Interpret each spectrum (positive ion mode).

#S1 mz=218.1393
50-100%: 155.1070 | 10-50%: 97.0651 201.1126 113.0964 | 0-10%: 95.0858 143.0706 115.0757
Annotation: The ion is C10H20NO4+. Retention time: 262 s.
Peak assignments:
- 201.1126 = C10H17O4+ (loss of NH3)
- 155.1070 = C9H15O2+ (loss of CH5NO2)
- 143.0706 = C7H11O3+ (loss of C3H9NO)
- 115.0757 = C6H11O2+
- 113.0964 = C7H13O+
- 97.0651 = C6H9O+
- 95.0858 = C7H11+

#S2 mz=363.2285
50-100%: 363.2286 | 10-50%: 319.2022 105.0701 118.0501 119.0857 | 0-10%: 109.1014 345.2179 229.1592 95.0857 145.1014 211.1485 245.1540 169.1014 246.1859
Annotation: The ion is C20H31N2O4+. Retention time: 256 s.
Peak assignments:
- 363.2286 = precursor
- 345.2179 = C20H29N2O3+ (loss of H2O)
- 319.2022 = C18H27N2O3+ (loss of C2H4O)
- 246.1859 = C16H24NO+
- 245.1540 = C16H21O2+
- 229.1592 = C16H21O+
- 211.1485 = C16H19+
- 169.1014 = C13H13+
- 145.1014 = C11H13+
- 119.0857 = C9H11+
- 118.0501 = C4H8NO3+
- 109.1014 = C8H13+
- 105.0701 = C8H9+
- 95.0857 = C7H11+

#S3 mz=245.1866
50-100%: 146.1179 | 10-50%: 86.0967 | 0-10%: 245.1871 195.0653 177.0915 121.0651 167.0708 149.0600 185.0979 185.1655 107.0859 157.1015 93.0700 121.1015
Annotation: Likely formula C12H24N2O3 ([M+H]+, ion C12H25N2O3+). Likely class: Carboxylic acids and derivatives. Retention time: 261 s.
Possible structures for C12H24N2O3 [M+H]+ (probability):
- COC(=O)C(CC(C)C)NC(=O)C(N)C(C)C: 0.12
- something else: 0.88
Peak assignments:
- 245.1871 = precursor
- 185.1655 = C10H21N2O+ (loss of C2H4O2)
- 146.1179 = C7H16NO2+ (loss of C5H9NO)
- 121.1015 = C9H13+
- 121.0651 = C8H9O+
- 107.0859 = C8H11+
- 93.0700 = C7H9+
- 86.0967 = C5H12N+

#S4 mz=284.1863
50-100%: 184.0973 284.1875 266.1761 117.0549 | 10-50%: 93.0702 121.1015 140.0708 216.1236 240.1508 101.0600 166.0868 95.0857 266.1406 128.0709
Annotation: The ion is C15H26NO4+. Retention time: 259 s.
Peak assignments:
- 284.1875 = precursor
- 266.1761 = C15H24NO3+ (loss of H2O)
- 216.1236 = C10H18NO4+ (loss of C5H8)
- 184.0973 = C9H14NO3+
- 166.0868 = C9H12NO2+
- 140.0708 = C7H10NO2+
- 128.0709 = C6H10NO2+
- 121.1015 = C9H13+
- 117.0549 = C5H9O3+
- 101.0600 = C5H9O2+
- 95.0857 = C7H11+
- 93.0702 = C7H9+

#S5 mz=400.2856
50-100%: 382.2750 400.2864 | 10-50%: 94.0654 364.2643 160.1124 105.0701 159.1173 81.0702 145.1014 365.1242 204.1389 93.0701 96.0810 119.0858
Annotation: Likely formula C25H37NO3 ([M+H]+, ion C25H38NO3+). Retention time: 253 s.
Peak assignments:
- 400.2864 = precursor
- 382.2750 = C25H36NO2+ (loss of H2O)
- 364.2643 = C25H34NO+ (loss of 2 H2O)
- 204.1389 = C13H18NO+
- 160.1124 = C11H14N+
- 159.1173 = C12H15+
- 145.1014 = C11H13+
- 119.0858 = C9H11+
- 105.0701 = C8H9+
- 96.0810 = C6H10N+
- 94.0654 = C6H8N+
- 93.0701 = C7H9+
- 81.0702 = C6H9+

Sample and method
Source given for the study: environmental samples
Mass spectrometer: Q Exactive
Study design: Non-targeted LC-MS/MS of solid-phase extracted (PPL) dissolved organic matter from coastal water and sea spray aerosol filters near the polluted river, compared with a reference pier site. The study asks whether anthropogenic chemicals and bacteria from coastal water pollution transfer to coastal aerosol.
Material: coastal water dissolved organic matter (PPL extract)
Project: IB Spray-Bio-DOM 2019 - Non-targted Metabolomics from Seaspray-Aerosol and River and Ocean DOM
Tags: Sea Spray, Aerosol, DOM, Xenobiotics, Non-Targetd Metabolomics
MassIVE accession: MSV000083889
